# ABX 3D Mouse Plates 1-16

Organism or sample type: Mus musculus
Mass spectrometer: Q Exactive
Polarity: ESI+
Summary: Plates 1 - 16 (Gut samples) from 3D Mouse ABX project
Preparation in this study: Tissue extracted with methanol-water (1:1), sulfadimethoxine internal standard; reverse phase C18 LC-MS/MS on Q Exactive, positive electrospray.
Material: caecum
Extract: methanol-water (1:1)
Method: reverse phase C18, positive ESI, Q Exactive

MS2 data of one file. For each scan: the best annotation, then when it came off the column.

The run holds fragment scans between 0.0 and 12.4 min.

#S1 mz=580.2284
m/z 56.0500 (I=7)[C3H6N+] m/z 60.0449 (I=8)[C2H6NO+] m/z 70.0656 (I=9)[C4H8N+] m/z 72.0810 (I=9)[C4H10N+] m/z 86.0966 (I=37)[C5H12N+] m/z 87.0553 (I=5)[C3H7N2O+] m/z 104.0530 (I=23)[C4H10NS+] m/z 110.0714 (I=10)[C5H8N3+] m/z 129.1030 (I=5)[C6H13N2O+] m/z 171.0764 (I=25)[C7H11N2O3+] m/z 173.1287 (I=100)[C8H17N2O2+] m/z 201.1232 (I=33)[C9H17N2O3+] m/z 219.0799 (I=33) m/z 222.1770 (I=4) m/z 247.0757 (I=17) m/z 264.9836 (I=5)[C7H5O11+] m/z 265.0851 (I=9) m/z 316.1503 (I=49)[C13H22N3O6+].
Call: Ion C22H38N5O11S+, likely [M+H]+ of C22H37N5O11S; structure open. RT 2.00 min.
Structure candidates for C22H37N5O11S [M+H]+, most likely first: 17% CSCCC(NC(=O)C(CC(=O)O)NC(=O)C(CC(C)C)NC(=O)C(N)CO)C(=O)NC(CC(=O)O)C(=O)O (in silico) | 83% not listed

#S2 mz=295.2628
m/z 57.0704 (I=30)[C4H9+] m/z 69.0703 (I=54)[C5H9+] m/z 81.0702 (I=56)[C6H9+] m/z 83.0857 (I=66)[C6H11+] m/z 90.9768 (I=83) m/z 95.0857 (I=64)[C7H11+] m/z 97.1013 (I=50)[C7H13+] m/z 107.0858 (I=30)[C8H11+] m/z 109.1015 (I=54)[C8H13+] m/z 111.1167 (I=15)[C8H15+] m/z 121.1012 (I=33)[C9H13+] m/z 135.1169 (I=28)[C10H15+] m/z 147.1170 (I=16)[C11H15+] m/z 149.1331 (I=32)[C11H17+] m/z 161.1330 (I=29)[C12H17+] m/z 221.2282 (I=16) m/z 245.2262 (I=100)[C18H29+ (CH6O2 lost)] m/z 263.2370 (I=79)[C18H31O+ (CH4O lost)].
Call: Ion formula C19H35O2+; adduct and structure open. Class: Fatty Acyls. RT 8.72 min.

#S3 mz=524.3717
m/z 86.0966 (I=20)[C5H12N+] m/z 104.1070 (I=61)[C5H14NO+] m/z 184.0735 (I=100)[C5H15NO4P+] m/z 320.9729 (I=6) m/z 524.3694 (I=7)[precursor].
Call: Ion formula C26H55NO7P+; adduct and structure open. Class: Glycerophospholipids. RT 8.29 min.

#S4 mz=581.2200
m/z 68.9991 (I=7) m/z 70.0656 (I=8)[C4H8N+] m/z 86.0968 (I=8)[C5H12N+] m/z 120.0809 (I=50)[C8H10N+] m/z 129.0661 (I=16)[C5H9N2O2+] m/z 134.0448 (I=26)[C4H8NO4+] m/z 173.0551 (I=8)[C6H9N2O4+] m/z 177.1027 (I=100)[C10H13N2O+] m/z 205.0983 (I=71)[C11H13N2O2+] m/z 244.0927 (I=29)[C9H14N3O5+] m/z 249.0713 (I=10) m/z 276.1351 (I=10)[C14H18N3O3+] m/z 377.1300 (I=10)[C13H21N4O9+] m/z 377.3610 (I=9) m/z 406.9247 (I=8) m/z 503.9601 (I=8).
Call: Ion C24H33N6O11+, likely [M+H]+ of C24H32N6O11; structure open. Class: Carboxylic acids and derivatives. RT 0.76 min.
Structure candidates for C24H32N6O11 [M+H]+, most likely first: 14% CC(NC(=O)C(Cc1ccccc1)NC(=O)CN)C(=O)NCC(=O)NC(CC(=O)O)C(=O)NC(CC(=O)O)C(=O)O (in silico) | 86% not listed

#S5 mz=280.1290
m/z 70.0656 (I=39)[C4H8N+] m/z 72.0813 (I=27)[C4H10N+] m/z 84.0446 (I=8)[C4H6NO+] m/z 84.0810 (I=41)[C5H10N+] m/z 86.0966 (I=45)[C5H12N+] m/z 87.0556 (I=17)[C3H7N2O+] m/z 110.0715 (I=14)[C5H8N3+] m/z 120.0810 (I=100)[C8H10N+] m/z 129.1024 (I=19)[C6H13N2O+] m/z 130.0865 (I=9)[C6H12NO2+] m/z 136.0760 (I=22)[C8H10NO+] m/z 147.1130 (I=9) m/z 166.0869 (I=53)[C9H12NO2+] m/z 175.0869 (I=43)[C10H11N2O+] m/z 177.1030 (I=8)[C10H13N2O+] m/z 200.0706 (I=68)[C12H10NO2+ (CH8N2O2 lost)] m/z 221.0918 (I=25)[C11H13N2O3+ (C2H5NO lost)] m/z 246.0770 (I=27).
Call: Ion C13H18N3O4+, likely [M+H]+ of C13H17N3O4; structure open. Class: Carboxylic acids and derivatives. RT 0.75 min.
Structure candidates for C13H17N3O4 [M+H]+, most likely first: 24% Gly-Gly-Phe, NCC(=O)NCC(=O)NC(Cc1ccccc1)C(=O)O | 76% not listed

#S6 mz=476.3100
m/z 55.0548 (I=4)[C4H7+] m/z 56.8940 (I=3) m/z 67.0548 (I=5)[C5H7+] m/z 81.0700 (I=7)[C6H9+] m/z 82.9453 (I=5) m/z 86.0967 (I=100)[C5H12N+] m/z 104.1071 (I=85)[C5H14NO+] m/z 125.0001 (I=22) m/z 158.8477 (I=4) m/z 163.0157 (I=27) m/z 184.0731 (I=5) m/z 377.2232 (I=5) m/z 416.2260 (I=9) m/z 417.2393 (I=67)[C19H39NaO6P+ (C3H9N lost)] m/z 435.1856 (I=5) m/z 473.8643 (I=5) m/z 476.3159 (I=80)[precursor].
Call: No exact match. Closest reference: LPC O-16:1 ([M+Na]+ 502.3268), shifted by -26.0157 (-C2H2). Formula C22H48NO6P, [M+Na]+. The formula is firmer than the structure. RT 5.76 min.

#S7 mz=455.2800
m/z 57.0339 (I=4)[C3H5O+] m/z 57.0704 (I=4)[C4H9+] m/z 62.0605 (I=9) m/z 69.0704 (I=5)[C5H9+] m/z 83.0858 (I=10)[C6H11+] m/z 97.1016 (I=3) m/z 98.9842 (I=46)[H4O4P+] m/z 104.1070 (I=9) m/z 155.0106 (I=100)[C3H8O5P+] m/z 173.0211 (I=10)[C3H10O6P+] m/z 229.0475 (I=12)[C6H14O7P+] m/z 313.2746 (I=12)[C19H37O3+].
Call: Ion C21H44O8P+, likely [M+H]+ of C21H43O8P; structure open. Class: Glycerophospholipids. RT 6.38 min.

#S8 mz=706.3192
m/z 70.0655 (I=100)[C4H8N+] m/z 72.0812 (I=8)[C4H10N+] m/z 84.0446 (I=15)[C4H6NO+] m/z 84.0811 (I=9)[C5H10N+] m/z 86.0966 (I=22)[C5H12N+] m/z 101.0711 (I=22)[C4H9N2O+] m/z 110.0717 (I=12)[C5H8N3+] m/z 116.0708 (I=23)[C5H10NO2+] m/z 136.0758 (I=14)[C8H10NO+] m/z 175.0872 (I=23)[C10H11N2O+] m/z 202.0988 (I=6) m/z 217.0831 (I=5) m/z 264.1368 (I=5) m/z 272.1390 (I=16)[C15H18N3O2+] m/z 282.1249 (I=5)[C16H16N3O2+] m/z 300.1347 (I=30)[C16H18N3O3+] m/z 331.1422 (I=5) m/z 428.1947 (I=18)[C21H26N5O5+].
Call: Ion C35H44N7O9+, likely [M+H]+ of C35H43N7O9; structure open. Class: Polypeptides. RT 2.41 min.
Structure candidates for C35H43N7O9 [M+H]+, most likely first: 23% NC(=O)CCC(NC(=O)C(Cc1c[nH]c2ccc(O)cc12)NC(=O)C1CCCN1)C(=O)NC(Cc1ccc(O)cc1)C(=O)N1CCCC1C(=O)O (in silico) | 77% not listed
